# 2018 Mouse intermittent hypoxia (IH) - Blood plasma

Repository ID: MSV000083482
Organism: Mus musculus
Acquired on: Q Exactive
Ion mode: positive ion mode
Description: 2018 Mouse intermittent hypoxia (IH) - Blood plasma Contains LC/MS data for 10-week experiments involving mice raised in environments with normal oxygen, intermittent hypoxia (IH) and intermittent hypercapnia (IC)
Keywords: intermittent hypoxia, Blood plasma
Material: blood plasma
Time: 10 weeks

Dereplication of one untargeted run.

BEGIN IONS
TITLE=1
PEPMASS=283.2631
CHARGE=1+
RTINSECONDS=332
55.0547 11 C4H7+
57.0704 9 C4H9+
67.0546 11 C5H7+
69.0702 22 C5H9+
71.0495 6 C4H7O+
81.0700 25 C6H9+
83.0857 22 C6H11+
85.0649 5 C5H9O+
93.0700 7 C7H9+
95.0856 37 C7H11+
97.1013 15 C7H13+
107.0857 7 C8H11+
109.1014 22 C8H13+
121.1015 8 C9H13+
123.1171 9 C9H15+
135.1172 10 C10H15+
149.1328 7 C11H17+
283.2633 100 precursor
END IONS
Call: Composition C18H35O2+; not identified further. Confidence 1.00.

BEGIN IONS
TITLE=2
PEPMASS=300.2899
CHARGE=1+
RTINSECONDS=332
55.0547 5
57.0704 4
62.0605 11 C2H8NO+
67.0546 6 C5H7+
69.0702 10 C5H9+
71.0494 3 C4H7O+
81.0700 12 C6H9+
83.0857 12 C6H11+
95.0856 18 C7H11+
97.1013 7 C7H13+
109.1014 12 C8H13+
111.1170 3 C8H15+
121.1014 6 C9H13+
123.1171 4 C9H15+
135.1172 5 C10H15+
149.1328 4 C11H17+
283.2633 100 C18H35O2+
284.2666 22
END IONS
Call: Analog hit: Heptadecanoyl Ethanolamide | CCCCCCCCCCCCCCCCC(=O)NCCO | [M+H]+ | delta -14.0157 | -CH2. That gives C18H37NO2 ([M+H]+). The link is tentative.

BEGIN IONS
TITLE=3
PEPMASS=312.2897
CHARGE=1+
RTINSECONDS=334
57.0339 4
57.0704 17 C4H9+
67.0545 6 C5H7+
69.0702 8 C5H9+
71.0858 13 C5H11+
81.0700 11 C6H9+
83.0857 8 C6H11+
85.0284 3 C4H5O2+
85.1013 7 C6H13+
88.0758 100 C4H10NO+
89.0791 5
95.0856 11 C7H11+
97.1013 8 C7H13+
109.1015 10 C8H13+
113.0598 3
123.1171 7 C9H15+
242.2480 19
312.2897 10 precursor
END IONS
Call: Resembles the [M+H]+ spectrum of C15-HSL (CCCCCCCCCCCCCCC(=O)NC1CCOC1=O, m/z 326.2690); the precursor differs by +H2 -O. Likely C19H37NO2, observed as [M+H]+. The scaffold is a hypothesis.

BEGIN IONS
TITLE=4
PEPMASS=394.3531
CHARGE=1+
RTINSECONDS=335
57.0704 16 C4H9+
69.0702 4
71.0859 16 C5H11+
81.0701 5 C6H9+
83.0856 4
85.1013 10 C6H13+
89.0598 100
90.0630 4
95.0856 6 C7H11+
97.1012 5 C7H13+
107.0704 8 C4H11O3+
133.0863 38
149.0238 3
151.0968 6 C6H15O4+
177.1125 9
195.1234 66 C8H19O5+
196.1268 6
377.3241 6
END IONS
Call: C21H48NO5+; most likely C21H44O5 as [M+NH4]+. No structure assigned. Likely class: Organooxygen compounds. Confidence 0.98.
Chance of each structure for C21H44O5 [M+NH4]+: 2-[2-[2-(2-tridecoxyethoxy)ethoxy]ethoxy]ethanol, CCCCCCCCCCCCCOCCOCCOCCOCCO, p=30%; 2-[2-[2-[2-(11-methyldodecoxy)ethoxy]ethoxy]ethoxy]ethanol, CC(C)CCCCCCCCCCOCCOCCOCCOCCO, p=5%; not listed, p=65%

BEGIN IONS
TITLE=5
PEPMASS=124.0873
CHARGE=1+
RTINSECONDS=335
83.0605 5 C4H7N2+
84.0445 4
84.0557 2 C3H6N3+
97.0761 1 C5H9N2+
107.0605 4 C6H7N2+
124.0873 100 precursor
END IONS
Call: Composition C6H10N3+; not identified further. Confidence 1.00.

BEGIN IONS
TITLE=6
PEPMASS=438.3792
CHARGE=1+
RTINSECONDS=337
57.0704 23 C4H9+
69.0702 5 C5H9+
71.0858 30 C5H11+
81.0700 6 C6H9+
83.0857 7 C6H11+
85.1013 16 C6H13+
89.0598 100
95.0856 8 C7H11+
97.1013 7 C7H13+
109.1014 6 C8H13+
121.1014 4
133.0863 55
151.0967 4 C6H15O4+
151.1118 4 C10H15O+
177.1123 9
239.1489 29 C10H23O6+
421.3531 13 C23H49O6+
422.3549 5
END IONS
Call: C23H52NO6+; most likely C23H48O6 as [M+NH4]+. No structure assigned. Likely class: Organooxygen compounds. Confidence 0.96.
Chance of each structure for C23H48O6 [M+NH4]+: 2-[2-[2-[2-(2-tridecoxyethoxy)ethoxy]ethoxy]ethoxy]ethanol, CCCCCCCCCCCCCOCCOCCOCCOCCOCCO, p=30%; not listed, p=70%

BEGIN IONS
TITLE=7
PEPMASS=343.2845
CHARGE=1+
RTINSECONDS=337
55.0547 18 C4H7+
57.0704 27 C4H9+
67.0545 21 C5H7+
69.0702 100 C5H9+
71.0858 15 C5H11+
81.0700 37 C6H9+
83.0857 66 C6H11+
95.0856 53 C7H11+
97.1014 19 C7H13+
109.1014 25 C8H13+
111.1170 15 C8H15+
121.1014 15 C9H13+
123.0807 14 C8H11O+
123.1171 16 C9H15+
137.0966 16 C9H13O+
240.2685 32
279.2319 19 C18H31O2+
298.2568 15
END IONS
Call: C20H39O4+; most likely C20H38O4 as [M+H]+. No structure assigned. Confidence 0.81.

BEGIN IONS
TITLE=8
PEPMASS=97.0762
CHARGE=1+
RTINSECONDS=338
55.0547 2 C4H7+
56.0500 12 C3H6N+
57.0453 2 C2H5N2+
69.0451 3 C3H5N2+
70.0654 3 C4H8N+
80.0133 4
81.0449 1 C4H5N2+
97.0762 100 precursor
END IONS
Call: Composition C5H9N2+; not identified further. Likely class: Azoles. Confidence 1.00.

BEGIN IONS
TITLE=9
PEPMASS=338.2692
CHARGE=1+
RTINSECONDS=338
58.0293 16 C2H4NO+
67.0546 24 C5H7+
69.0703 28 C5H9+
70.0655 40 C4H8N+
81.0701 31 C6H9+
83.0857 25 C6H11+
93.0700 19 C7H9+
95.0856 27 C7H11+
97.1013 21 C7H13+
100.0758 17 C5H10NO+
109.1015 24 C8H13+
126.1282 58 C8H16N+
154.1230 17 C9H16NO+
166.1594 53 C11H20N+
198.1497 60 C11H20NO2+
220.1699 21 C14H22NO+
238.1804 63 C14H24NO2+
338.2694 100 precursor
END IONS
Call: Composition C20H36NO3+; not identified further. Confidence 0.97.

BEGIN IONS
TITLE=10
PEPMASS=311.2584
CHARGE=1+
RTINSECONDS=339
57.0704 69 C4H9+
67.0546 62 C5H7+
69.0702 70 C5H9+
71.0858 46 C5H11+
81.0701 96 C6H9+
83.0857 59 C6H11+
93.0700 54 C7H9+
95.0856 100 C7H11+
97.1013 31 C7H13+
107.0858 60 C8H11+
109.1015 58 C8H13+
121.1015 84 C9H13+
135.1173 78 C10H15+
153.1276 46 C10H17O+
233.2266 54 C17H29+
261.2217 35 C18H29O+
270.2793 94
279.2321 77 C18H31O2+
END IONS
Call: Composition C19H35O3+; not identified further. Confidence 1.00.

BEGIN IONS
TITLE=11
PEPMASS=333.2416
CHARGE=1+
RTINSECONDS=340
57.0704 32 C4H9+
67.0547 12 C5H7+
69.0703 11 C5H9+
71.0859 26 C5H11+
81.0700 13 C6H9+
89.0599 33
93.0700 12 C7H9+
95.0856 37 C7H11+
97.0650 22 C6H9O+
107.0858 12 C8H11+
109.0650 10 C7H9O+
109.1015 31 C8H13+
119.0859 13 C9H11+
123.0807 10 C8H11O+
165.0913 12 C10H13O2+
165.1275 10 C11H17O+
315.2323 45 C21H31O2+
333.2415 100 precursor
END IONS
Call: Ion formula probably C21H33O3+. Confidence 0.86.

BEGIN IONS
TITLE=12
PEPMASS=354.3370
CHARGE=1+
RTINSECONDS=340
55.0548 26 C4H7+
57.0704 54 C4H9+
67.0546 30 C5H7+
69.0703 76 C5H9+
71.0859 48 C5H11+
81.0701 69 C6H9+
83.0857 91 C6H11+
85.1013 24 C6H13+
95.0856 85 C7H11+
97.1013 100 C7H13+
103.0755 27
109.1015 44 C8H13+
111.1171 50 C8H15+
121.1015 24 C9H13+
123.1172 28 C9H15+
125.1329 19 C9H17+
319.2998 28 C22H39O+
354.3372 23 precursor
END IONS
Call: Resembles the [M+H]+ spectrum of FA 22:1 amide (m/z 338.3417); the precursor differs by +O. So [M+H]+ of C22H43NO2. Reads as an extra oxygen (hydroxylated or oxidized form). The link is tentative.

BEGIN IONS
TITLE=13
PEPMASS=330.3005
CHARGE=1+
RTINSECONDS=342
57.0704 40 C4H9+
67.0546 22 C5H7+
69.0702 31 C5H9+
71.0859 44 C5H11+
81.0701 60 C6H9+
83.0857 43 C6H11+
95.0856 55 C7H11+
97.1013 46 C7H13+
109.1014 30 C8H13+
111.1171 27 C8H15+
123.1171 24 C9H15+
141.1279 20 C9H17O+
155.1434 31 C10H19O+
245.2266 33 C18H29+
263.2372 39 C18H31O+
281.2478 32 C18H33O2+
299.2583 100 C18H35O3+
300.2616 20
END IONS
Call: Composition C19H40NO3+; not identified further. Confidence 1.00.

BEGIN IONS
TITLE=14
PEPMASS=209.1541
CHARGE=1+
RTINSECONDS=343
59.0371 19
67.0546 36 C5H7+
79.0545 23 C6H7+
81.0701 100 C6H9+
83.0858 14 C6H11+
93.0701 28 C7H9+
95.0857 84 C7H11+
107.0858 36 C8H11+
109.1015 19 C8H13+
114.0916 14
121.1016 14 C9H13+
131.0860 26 C10H11+
149.1328 18 C11H17+
163.1483 14 C12H19+
173.1329 40 C13H17+
174.1362 15
191.1437 19 C13H19O+
209.1542 53 precursor
END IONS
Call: Composition C13H21O2+; not identified further. Confidence 1.00.

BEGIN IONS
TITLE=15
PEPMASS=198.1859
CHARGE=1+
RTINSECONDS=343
55.0548 18 C4H7+
69.0703 20 C5H9+
74.0967 100 C4H12N+
81.0702 21 C6H9+
83.0857 56 C6H11+
86.0602 17 C4H8NO+
95.0857 14 C7H11+
97.1014 38 C7H13+
100.0758 42 C5H10NO+
107.0858 15 C8H11+
114.0917 22 C6H12NO+
121.1015 24 C9H13+
128.1075 25 C7H14NO+
156.1385 11 C9H18NO+
158.1542 26 C9H20NO+
163.1483 54 C12H19+
181.1594 29 C12H21O+
198.1861 61 precursor
END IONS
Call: Composition C12H24NO+; not identified further. Confidence 1.00.

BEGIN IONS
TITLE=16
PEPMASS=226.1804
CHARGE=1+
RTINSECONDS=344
67.0546 40
79.0545 22 C6H7+
81.0701 100 C6H9+
83.0857 28 C6H11+
93.0700 39 C7H9+
95.0856 96 C7H11+
97.0649 17 C6H9O+
107.0857 64 C8H11+
109.1015 21 C8H13+
121.1015 24 C9H13+
131.0860 47 C10H11+
147.1172 16 C11H15+
149.1328 25 C11H17+
163.1482 29 C12H19+
173.1329 92 C13H17+
191.1436 22 C13H19O+
209.1541 22 C13H21O2+
226.1804 34 precursor
END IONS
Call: Level 3: related to the [M+H-H2O]+ ion of Brassylic acid, O=C(O)CCCCCCCCCCCC(=O)O, with +HN -O (-0.9840 Da). Ion formula C13H24NO2+. Suggests O replaced by NH (such as acid to amide). The formula is firmer than the structure.

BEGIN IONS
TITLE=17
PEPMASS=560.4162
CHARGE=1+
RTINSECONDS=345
57.0704 13 C4H9+
67.0546 11 C5H7+
69.0338 24 C4H5O+
71.0858 13 C5H11+
81.0337 26 C5H5O+
81.0701 11 C6H9+
83.0493 19 C5H7O+
83.0858 8 C6H11+
85.1013 8 C6H13+
95.0856 100 C7H11+
109.1014 9 C8H13+
111.0443 67 C6H7O2+
129.0550 42 C6H9O3+
141.0916 9 C8H13O2+
159.1017 22 C8H15O3+
287.1490 17 C14H23O6+
385.2948 15 C22H41O5+
525.3810 11 C30H53O7+
END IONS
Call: C30H58NO8+; most likely C30H54O8 as [M+NH4]+. No structure assigned. Confidence 0.99.

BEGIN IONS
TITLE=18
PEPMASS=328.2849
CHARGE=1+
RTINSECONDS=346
57.0704 32 C4H9+
59.0496 10 C3H7O+
62.0605 100 C2H8NO+
67.0546 3
69.0702 14 C5H9+
71.0859 25 C5H11+
76.0396 4 C2H6NO2+
81.0701 12 C6H9+
83.0858 8 C6H11+
85.1014 13 C6H13+
86.0602 94 C4H8NO+
95.0857 27 C7H11+
97.1014 5 C7H13+
104.0707 11 C4H10NO2+
109.1015 12 C8H13+
137.1332 3
268.2636 8 C17H34NO+
311.2951 8
END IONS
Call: C19H38NO3+; most likely C19H37NO3 as [M+H]+. No structure assigned. Confidence 0.92.

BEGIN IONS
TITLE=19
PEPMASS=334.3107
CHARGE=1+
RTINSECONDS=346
67.0546 53 C5H7+
69.0702 22 C5H9+
81.0701 89 C6H9+
83.0857 18 C6H11+
93.0700 19 C7H9+
95.0856 100 C7H11+
97.1013 14 C7H13+
107.0857 19 C8H11+
109.1014 68 C8H13+
121.1015 31 C9H13+
123.1171 42 C9H15+
135.1172 25 C10H15+
137.1330 18 C10H17+
149.1327 19 C11H17+
163.1483 10 C12H19+
317.2841 61 C22H37O+
318.2876 15
334.3107 29 precursor
END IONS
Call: Composition C22H40NO+; not identified further. Confidence 1.00.

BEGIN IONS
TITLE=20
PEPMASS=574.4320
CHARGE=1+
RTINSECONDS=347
57.0704 18 C4H9+
67.0546 35 C5H7+
69.0339 28 C4H5O+
71.0859 15 C5H11+
81.0337 32 C5H5O+
81.0701 15 C6H9+
83.0493 26 C5H7O+
83.0857 12 C6H11+
85.1013 9 C6H13+
95.0856 22 C7H11+
109.1015 76 C8H13+
111.0443 100 C6H7O2+
129.0550 47 C6H9O3+
155.1069 13 C9H15O2+
173.1177 34 C9H17O3+
301.1649 16 C15H25O6+
385.2953 18 C22H41O5+
539.3885 16
END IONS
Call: C31H60NO8+; most likely C31H56O8 as [M+NH4]+. No structure assigned. Confidence 0.99.
